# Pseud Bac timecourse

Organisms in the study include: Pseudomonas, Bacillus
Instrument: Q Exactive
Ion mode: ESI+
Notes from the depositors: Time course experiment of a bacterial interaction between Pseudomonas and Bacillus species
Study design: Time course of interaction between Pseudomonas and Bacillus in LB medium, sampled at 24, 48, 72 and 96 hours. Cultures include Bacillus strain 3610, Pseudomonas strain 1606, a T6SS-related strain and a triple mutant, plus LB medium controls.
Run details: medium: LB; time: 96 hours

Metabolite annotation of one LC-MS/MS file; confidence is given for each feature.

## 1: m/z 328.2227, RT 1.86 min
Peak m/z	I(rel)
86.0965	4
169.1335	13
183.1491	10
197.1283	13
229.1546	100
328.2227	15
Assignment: C16H30N3O4+; most likely C16H29N3O4 as [M+H]+. No structure assigned. Likely class: Carboxylic acids and derivatives.
Assigned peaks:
328.2227: C16H30N3O4+ precursor
229.1546: C11H21N2O3+
197.1283: C10H17N2O2+
183.1491: C10H19N2O+
169.1335: C9H17N2O+
86.0965: C5H12N+
Structure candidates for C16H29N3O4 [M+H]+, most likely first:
Diprotin B, CC(C)CC(NC(=O)C1CCCN1C(=O)C(N)C(C)C)C(=O)O 0.50
CCC(C)C(NC(=O)C1CCCN1C(=O)C(N)C(C)C)C(=O)O 0.31
not listed 0.19

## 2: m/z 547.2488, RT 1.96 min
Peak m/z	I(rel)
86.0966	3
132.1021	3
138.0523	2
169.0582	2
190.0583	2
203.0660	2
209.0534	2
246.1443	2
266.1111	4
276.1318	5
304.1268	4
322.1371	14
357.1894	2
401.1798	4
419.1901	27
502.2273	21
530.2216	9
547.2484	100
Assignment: C23H36N6NaO8+; most likely C23H36N6O8 as [M+Na]+. No structure assigned. Likely class: Polypeptides.
Assigned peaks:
547.2484: C23H36N6NaO8+ precursor
530.2216: C23H33N5NaO8+
502.2273: C22H33N5NaO7+
304.1268: C13H19N3NaO4+
276.1318: C12H19N3NaO3+
266.1111: C10H17N3NaO4+
246.1443: C10H20N3O4+
209.0534: C7H10N2NaO4+
190.0583: C7H9N3NaO2+
169.0582: C5H10N2NaO3+
138.0523: C5H9NNaO2+
132.1021: C6H14NO2+
86.0966: C5H12N+
Structure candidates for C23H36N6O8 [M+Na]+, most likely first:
CCC(C)C(NC(=O)CNC(=O)C1CCC(=O)N1)C(=O)N1CCCC1C(=O)NC(CCC(N)=O)C(=O)O (in silico) 0.08
CC(C)CC(NC(=O)CNC(=O)C1CCC(=O)N1)C(=O)N1CCCC1C(=O)NC(CCC(N)=O)C(=O)O (in silico) 0.03
not listed 0.89

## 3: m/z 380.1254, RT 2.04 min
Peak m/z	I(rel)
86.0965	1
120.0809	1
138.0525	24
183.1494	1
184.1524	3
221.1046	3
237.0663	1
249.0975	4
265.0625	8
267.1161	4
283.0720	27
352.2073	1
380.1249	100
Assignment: C15H23N3NaO5S+; most likely C15H23N3O5S as [M+Na]+. No structure assigned.
Assigned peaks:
380.1249: C15H23N3NaO5S+ precursor
283.0720: C10H16N2NaO4S+
267.1161: C13H19N2O2S+
265.0625: C10H14N2NaO3S+
249.0975: C11H16NNaO4+•
237.0663: C9H14N2NaO2S+
183.1494: C10H19N2O+
138.0525: C5H9NNaO2+
120.0809: C8H10N+
86.0965: C5H12N+
Structure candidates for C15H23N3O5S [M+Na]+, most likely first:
CSCCC(NC(=O)C1CCC(=O)N1)C(=O)N1CCCC1C(=O)O (in silico) 0.20
not listed 0.80

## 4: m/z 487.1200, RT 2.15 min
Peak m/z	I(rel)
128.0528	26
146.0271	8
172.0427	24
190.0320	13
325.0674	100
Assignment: C20H27N2O8S2+; most likely C20H26N2O8S2 as [M+H]+. No structure assigned. Likely class: Carboxylic acids and derivatives.
Assigned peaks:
325.0674: C14H17N2O3S2+
190.0320: C10H8NOS+
172.0427: C7H10NO2S+
146.0271: C5H8NO2S+
128.0528: C6H10NS+
Structure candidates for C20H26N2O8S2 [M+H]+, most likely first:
CC1(C(=O)O)CSC(C2CSC(c3ccccc3OC3OC(CO)C(O)C(O)C3O)=N2)N1 (in silico) 0.08
CN1C(C(=O)O)CSC1C1CSC(c2ccccc2OC2OC(CO)C(O)C(O)C2O)=N1 (in silico) 0.05
CC1(C(=O)OC2OC(CO)C(O)C(O)C2O)CSC(C2CSC(c3ccccc3O)=N2)N1 (in silico) 0.03
not listed 0.84

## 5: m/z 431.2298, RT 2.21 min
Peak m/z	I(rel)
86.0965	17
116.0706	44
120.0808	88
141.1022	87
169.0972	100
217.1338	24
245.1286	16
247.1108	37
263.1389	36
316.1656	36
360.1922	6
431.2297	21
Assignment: C22H31N4O5+; most likely C22H30N4O5 as [M+H]+. No structure assigned. Likely class: Polypeptides.
Assigned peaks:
431.2297: C22H31N4O5+ precursor
360.1922: C19H26N3O4+
316.1656: C17H22N3O3+
263.1389: C14H19N2O3+
245.1286: C14H17N2O2+
217.1338: C13H17N2O+
169.0972: C8H13N2O2+
141.1022: C7H13N2O+
120.0808: C8H10N+
116.0706: C5H10NO2+
86.0965: C5H12N+
Structure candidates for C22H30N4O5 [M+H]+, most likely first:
CC(N)C(=O)N1CCCC1C(=O)NC(Cc1ccccc1)C(=O)N1CCCC1C(=O)O (in silico) 0.22
not listed 0.78

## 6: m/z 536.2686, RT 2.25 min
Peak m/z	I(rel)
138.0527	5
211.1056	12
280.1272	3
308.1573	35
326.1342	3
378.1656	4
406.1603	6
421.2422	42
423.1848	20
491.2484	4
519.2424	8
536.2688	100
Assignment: Ion formula C23H39N5NaO8+; adduct and structure open. Likely class: Polypeptides.
Assigned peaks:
536.2688: C23H39N5NaO8+ precursor
519.2424: C23H36N4NaO8+
491.2484: C22H36N4NaO7+
423.1848: C17H28N4NaO7+
421.2422: C19H34N4NaO5+
378.1656: C18H24N3O6+
326.1342: C14H20N3O6+
280.1272: C11H19N3NaO4+
211.1056: C8H16N2NaO3+
138.0527: C5H9NNaO2+

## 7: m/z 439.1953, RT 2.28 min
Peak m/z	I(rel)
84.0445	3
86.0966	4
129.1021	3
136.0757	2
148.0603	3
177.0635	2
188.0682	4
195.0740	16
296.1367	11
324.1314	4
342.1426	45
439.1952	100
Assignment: C21H28N4NaO5+; most likely C21H28N4O5 as [M+Na]+. No structure assigned.
Assigned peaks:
439.1952: C21H28N4NaO5+ precursor
342.1426: C16H21N3NaO4+
324.1314: C16H19N3NaO3+
296.1367: C15H19N3NaO2+
195.0740: C7H12N2NaO3+
188.0682: C9H11NNaO2+
177.0635: C7H10N2NaO2+
148.0603: C5H10NO4+
136.0757: C8H10NO+
129.1021: C6H13N2O+
86.0966: C5H12N+
84.0445: C4H6NO+
Structure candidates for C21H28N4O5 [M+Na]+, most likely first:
NCC(=O)N1CCCC1C(=O)NC(Cc1ccccc1)C(=O)N1CCCC1C(=O)O (in silico) 0.16
not listed 0.84

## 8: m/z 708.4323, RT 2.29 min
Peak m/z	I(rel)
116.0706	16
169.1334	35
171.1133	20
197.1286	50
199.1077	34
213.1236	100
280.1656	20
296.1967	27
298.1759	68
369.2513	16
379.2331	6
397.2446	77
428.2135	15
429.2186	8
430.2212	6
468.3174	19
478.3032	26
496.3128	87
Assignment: C34H58N7O9+; most likely C34H57N7O9 as [M+H]+. No structure assigned. Likely class: Polypeptides.
Assigned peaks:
496.3128: C24H42N5O6+
428.2135: C18H30N5O7+
298.1759: C14H24N3O4+
296.1967: C15H26N3O3+
280.1656: C14H22N3O3+
213.1236: C10H17N2O3+
199.1077: C9H15N2O3+
197.1286: C10H17N2O2+
171.1133: C8H15N2O2+
169.1334: C9H17N2O+
116.0706: C5H10NO2+
Structure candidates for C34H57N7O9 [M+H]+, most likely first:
CC(C)C(NC(=O)C(NC(=O)C1CCCN1C(=O)C(N)C(C)O)C(C)C)C(=O)NC(C(=O)N1CCCC1C(=O)N1CCCC1C(=O)O)C(C)C 0.49
not listed 0.51

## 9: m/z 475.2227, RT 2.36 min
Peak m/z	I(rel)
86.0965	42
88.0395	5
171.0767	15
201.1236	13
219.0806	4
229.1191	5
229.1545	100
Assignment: Ion formula C20H35N4O7S+; adduct and structure open.
Assigned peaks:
229.1545: C11H21N2O3+
229.1191: C10H17N2O4+
201.1236: C9H17N2O3+
171.0767: C7H11N2O3+
88.0395: C3H6NO2+
86.0965: C5H12N+

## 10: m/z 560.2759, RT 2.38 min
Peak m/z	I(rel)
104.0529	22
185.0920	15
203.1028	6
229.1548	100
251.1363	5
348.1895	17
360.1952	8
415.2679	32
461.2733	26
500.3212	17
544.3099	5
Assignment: Unknown.

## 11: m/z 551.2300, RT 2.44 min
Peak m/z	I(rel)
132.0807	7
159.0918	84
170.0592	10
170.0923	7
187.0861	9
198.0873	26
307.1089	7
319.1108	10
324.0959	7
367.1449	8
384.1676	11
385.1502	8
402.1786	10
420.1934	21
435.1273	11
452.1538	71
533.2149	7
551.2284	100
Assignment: C24H35N6O7S+; most likely C24H34N6O7S as [M+H]+. No structure assigned. Likely class: Polypeptides.
Assigned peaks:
551.2284: C24H35N6O7S+ precursor
384.1676: C19H22N5O4+
324.0959: C9H18N5O6S+
319.1108: C16H19N2O3S+
307.1089: C18H15N2O3+
198.0873: C8H12N3O3+
187.0861: C11H11N2O+
170.0923: C7H12N3O2+
159.0918: C10H11N2+
132.0807: C9H10N+
Structure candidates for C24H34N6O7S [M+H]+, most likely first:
CSCCC(NC(=O)C(Cc1c[nH]c2ccccc12)NC(=O)C(CO)NC(=O)C(N)CCC(N)=O)C(=O)O (in silico) 0.21
not listed 0.79

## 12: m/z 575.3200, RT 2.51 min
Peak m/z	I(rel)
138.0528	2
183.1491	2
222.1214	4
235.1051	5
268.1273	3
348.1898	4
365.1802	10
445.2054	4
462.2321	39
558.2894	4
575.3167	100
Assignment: C26H44N6NaO7+; most likely C26H44N6O7 as [M+Na]+. No structure assigned. Likely class: Polypeptides.
Assigned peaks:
575.3167: C26H44N6NaO7+ precursor
558.2894: C26H41N5NaO7+
462.2321: C20H33N5NaO6+
445.2054: C20H30N4NaO6+
365.1802: C15H26N4NaO5+
348.1898: C16H27N3NaO4+
268.1273: C10H19N3NaO4+
235.1051: C10H16N2NaO3+
222.1214: C9H17N3NaO2+
183.1491: C10H19N2O+
138.0528: C5H9NNaO2+
Structure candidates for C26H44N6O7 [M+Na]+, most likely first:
CCC(C)C(NC(=O)C(N)CC(N)=O)C(=O)N1CCCC1C(=O)N1CCCC1C(=O)NC(CC(C)C)C(=O)O 0.43
CCC(C)C(NC(=O)C1CCCN1C(=O)C1CCCN1C(=O)C(NC(=O)C(N)CC(N)=O)C(C)CC)C(=O)O (in silico) 0.03
not listed 0.54

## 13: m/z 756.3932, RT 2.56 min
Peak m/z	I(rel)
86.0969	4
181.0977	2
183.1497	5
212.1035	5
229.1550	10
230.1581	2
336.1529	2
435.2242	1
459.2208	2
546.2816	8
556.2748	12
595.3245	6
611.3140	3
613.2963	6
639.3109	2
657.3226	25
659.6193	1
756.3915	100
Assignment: No annotation.

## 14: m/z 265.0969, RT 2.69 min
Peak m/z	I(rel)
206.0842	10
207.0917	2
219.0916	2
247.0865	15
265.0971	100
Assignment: C16H13N2O2+; most likely C16H12N2O2 as [M+H]+. No structure assigned.
Assigned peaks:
265.0971: C16H13N2O2+ precursor
247.0865: C16H11N2O+
219.0916: C15H11N2+
207.0917: C14H11N2+
206.0842: C14H10N2+•
Structure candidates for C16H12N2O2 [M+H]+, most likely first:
Perlolyrine, OCc1ccc(-c2nccc3c2[nH]c2ccccc23)o1 0.40
[2-(9H-pyrido[3,4-b]indol-1-yl)furan-3-yl]methanol, OCc1ccoc1-c1nccc2c1[nH]c1ccccc12 0.27
OCc1ccc(-c2nccc3[nH]c4ccccc4c23)o1 0.08
[1-(furan-3-yl)-9H-pyrido[3,4-b]indol-7-yl]methanol, OCc1ccc2c(c1)[nH]c1c(-c3ccoc3)nccc12 0.03
not listed 0.22

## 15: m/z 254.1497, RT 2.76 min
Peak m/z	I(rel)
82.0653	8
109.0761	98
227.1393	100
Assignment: C12H20N3O3+; most likely C12H19N3O3 as [M+H]+. No structure assigned. Likely class: Carboxylic acids and derivatives.
Assigned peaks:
227.1393: C11H19N2O3+
109.0761: C6H9N2+
82.0653: C5H8N+
Structure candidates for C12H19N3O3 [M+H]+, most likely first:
CC(C)C(NC(=O)C1CCCN1CC#N)C(=O)O (in silico) 0.16
not listed 0.84

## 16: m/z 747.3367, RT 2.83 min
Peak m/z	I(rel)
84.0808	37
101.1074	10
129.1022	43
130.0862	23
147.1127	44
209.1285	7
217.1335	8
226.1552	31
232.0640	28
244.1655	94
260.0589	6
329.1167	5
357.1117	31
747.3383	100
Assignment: Unknown.

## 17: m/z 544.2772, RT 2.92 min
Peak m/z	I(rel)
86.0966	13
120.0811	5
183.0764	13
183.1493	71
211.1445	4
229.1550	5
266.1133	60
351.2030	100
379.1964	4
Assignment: C27H38N5O7+; most likely C27H37N5O7 as [M+H]+. No structure assigned.
Assigned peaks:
379.1964: C18H27N4O5+
351.2030: C17H27N4O4+
266.1133: C12H16N3O4+
229.1550: C11H21N2O3+
211.1445: C11H19N2O2+
183.1493: C10H19N2O+
183.0764: C8H11N2O3+
120.0811: C8H10N+
86.0966: C5H12N+
Structure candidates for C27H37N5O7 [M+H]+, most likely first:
CCC(C)C(NC(=O)C1CCCN1C(=O)CNC(=O)C1CCC(=O)N1)C(=O)NC(Cc1ccccc1)C(=O)O (in silico) 0.21
not listed 0.79

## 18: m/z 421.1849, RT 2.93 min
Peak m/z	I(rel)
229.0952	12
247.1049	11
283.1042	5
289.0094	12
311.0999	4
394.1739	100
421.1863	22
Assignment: C21H26N4NaO4+; most likely C21H26N4O4 as [M+Na]+. No structure assigned.
Assigned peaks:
421.1863: C21H26N4NaO4+ precursor
394.1739: C20H25N3NaO4+
311.0999: C15H16N2NaO4+
283.1042: C14H16N2NaO3+
247.1049: C11H16N2NaO3+
229.0952: C11H14N2NaO2+

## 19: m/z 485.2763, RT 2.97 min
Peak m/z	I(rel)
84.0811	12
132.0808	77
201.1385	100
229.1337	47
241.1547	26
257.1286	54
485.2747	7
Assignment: Ion formula C26H37N4O5+; adduct and structure open. Likely class: Carboxylic acids and derivatives.
Assigned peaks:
485.2747: C26H37N4O5+ precursor
257.1286: C15H17N2O2+
241.1547: C12H21N2O3+
229.1337: C14H17N2O+
201.1385: C13H17N2+
132.0808: C9H10N+
84.0811: C5H10N+

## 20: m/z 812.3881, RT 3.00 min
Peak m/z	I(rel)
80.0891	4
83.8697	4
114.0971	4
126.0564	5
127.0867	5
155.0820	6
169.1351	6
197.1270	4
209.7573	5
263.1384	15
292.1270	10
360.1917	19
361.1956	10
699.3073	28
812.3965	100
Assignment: No annotation.

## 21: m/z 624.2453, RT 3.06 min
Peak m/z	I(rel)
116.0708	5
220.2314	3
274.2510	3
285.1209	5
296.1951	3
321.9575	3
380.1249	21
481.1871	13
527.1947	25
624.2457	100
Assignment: C29H39N5NaO7S+; most likely C29H39N5O7S as [M+Na]+. No structure assigned.
Assigned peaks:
624.2457: C29H39N5NaO7S+ precursor
296.1951: C13H27N3NaO3+
285.1209: C14H18N2NaO3+
274.2510: C17H33NNa+
116.0708: C5H10NO2+
Structure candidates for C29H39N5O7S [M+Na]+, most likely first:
CSCCC(NC(=O)C1CCC(=O)N1)C(=O)N1CCCC1C(=O)NC(Cc1ccccc1)C(=O)N1CCCC1C(=O)O (in silico) 0.18
not listed 0.82

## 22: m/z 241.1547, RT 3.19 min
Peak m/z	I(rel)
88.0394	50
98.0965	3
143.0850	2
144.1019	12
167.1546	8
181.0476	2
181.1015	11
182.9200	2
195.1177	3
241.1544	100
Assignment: Ion formula C12H21N2O3+; adduct and structure open. Likely class: Carboxylic acids and derivatives.
Assigned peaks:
241.1544: C12H21N2O3+ precursor
167.1546: C10H19N2+
144.1019: C7H14NO2+
143.0850: C11H11+
98.0965: C6H12N+
88.0394: C3H6NO2+

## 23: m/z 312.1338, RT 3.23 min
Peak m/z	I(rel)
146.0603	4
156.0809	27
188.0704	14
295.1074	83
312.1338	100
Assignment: C17H18N3O3+; most likely C17H17N3O3 as [M+H]+. No structure assigned.
Assigned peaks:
312.1338: C17H18N3O3+ precursor
295.1074: C17H15N2O3+
188.0704: C11H10NO2+
156.0809: C11H10N+
146.0603: C9H8NO+

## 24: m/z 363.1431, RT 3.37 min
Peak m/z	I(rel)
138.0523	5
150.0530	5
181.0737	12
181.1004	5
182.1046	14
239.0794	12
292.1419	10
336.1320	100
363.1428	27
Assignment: C18H20N4NaO3+; most likely C18H20N4O3 as [M+Na]+. No structure assigned. Likely class: Carboxylic acids and derivatives. Another ion of the same compound would help confirm this.
Assigned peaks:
363.1428: C18H20N4NaO3+ precursor
336.1320: C17H19N3NaO3+
292.1419: C16H19N3NaO+
239.0794: C12H12N2NaO2+
182.1046: C9H14N2O2+•
181.1004: C14H13+
181.0737: C10H10N2Na+
150.0530: C6H9NNaO2+
138.0523: C5H9NNaO2+

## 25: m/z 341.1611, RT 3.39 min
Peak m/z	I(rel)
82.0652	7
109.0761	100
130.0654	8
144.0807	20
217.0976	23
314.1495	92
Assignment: C18H21N4O3+; most likely C18H20N4O3 as [M+H]+. No structure assigned. Likely class: Carboxylic acids and derivatives.
Assigned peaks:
314.1495: C17H20N3O3+
217.0976: C12H13N2O2+
144.0807: C10H10N+
130.0654: C9H8N+
109.0761: C6H9N2+
82.0652: C5H8N+
Structure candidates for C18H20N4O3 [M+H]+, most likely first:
N#CCN1CCCC1C(=O)NC(Cc1c[nH]c2ccccc12)C(=O)O (in silico) 0.22
not listed 0.78

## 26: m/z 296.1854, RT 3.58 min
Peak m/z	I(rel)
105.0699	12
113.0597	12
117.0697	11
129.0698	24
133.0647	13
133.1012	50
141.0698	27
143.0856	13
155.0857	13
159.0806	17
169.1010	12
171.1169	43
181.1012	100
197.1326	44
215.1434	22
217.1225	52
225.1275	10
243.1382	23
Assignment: Ion formula C16H26NO4+; adduct and structure open.
Assigned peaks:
243.1382: C16H19O2+
225.1275: C16H17O+
217.1225: C14H17O2+
215.1434: C15H19O+
197.1326: C15H17+
181.1012: C14H13+
171.1169: C13H15+
169.1010: C13H13+
159.0806: C11H11O+
155.0857: C12H11+
143.0856: C11H11+
141.0698: C11H9+
133.1012: C10H13+
133.0647: C9H9O+
129.0698: C10H9+
117.0697: C9H9+
113.0597: C6H9O2+
105.0699: C8H9+

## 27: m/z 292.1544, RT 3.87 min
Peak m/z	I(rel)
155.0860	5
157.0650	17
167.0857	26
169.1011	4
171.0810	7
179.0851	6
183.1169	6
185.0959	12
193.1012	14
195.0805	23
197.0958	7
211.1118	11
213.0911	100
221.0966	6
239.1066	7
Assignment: Ion formula C16H22NO4+; adduct and structure open.
Assigned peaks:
239.1066: C16H15O2+
221.0966: C16H13O+
213.0911: C14H13O2+
211.1118: C15H15O+
197.0958: C14H13O+
195.0805: C14H11O+
193.1012: C15H13+
185.0959: C13H13O+
183.1169: C14H15+
179.0851: C14H11+
171.0810: C12H11O+
169.1011: C13H13+
167.0857: C13H11+
157.0650: C11H9O+
155.0860: C12H11+

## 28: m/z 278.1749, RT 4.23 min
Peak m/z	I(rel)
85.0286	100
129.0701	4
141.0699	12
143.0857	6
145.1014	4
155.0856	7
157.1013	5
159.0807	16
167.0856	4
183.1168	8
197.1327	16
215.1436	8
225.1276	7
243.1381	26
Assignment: Ion formula C16H24NO3+; adduct and structure open.
Assigned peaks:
243.1381: C16H19O2+
225.1276: C16H17O+
215.1436: C15H19O+
197.1327: C15H17+
183.1168: C14H15+
167.0856: C13H11+
159.0807: C11H11O+
157.1013: C12H13+
145.1014: C11H13+
143.0857: C11H11+
141.0699: C11H9+
129.0701: C10H9+
85.0286: C4H5O2+

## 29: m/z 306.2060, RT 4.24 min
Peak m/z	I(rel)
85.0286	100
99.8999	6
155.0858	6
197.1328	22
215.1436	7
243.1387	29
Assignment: Formula only (level 4): C18H27NO3, [M+H]+.
Assigned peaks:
243.1387: C16H19O2+
215.1436: C15H19O+
197.1328: C15H17+
155.0858: C12H11+
85.0286: C4H5O2+
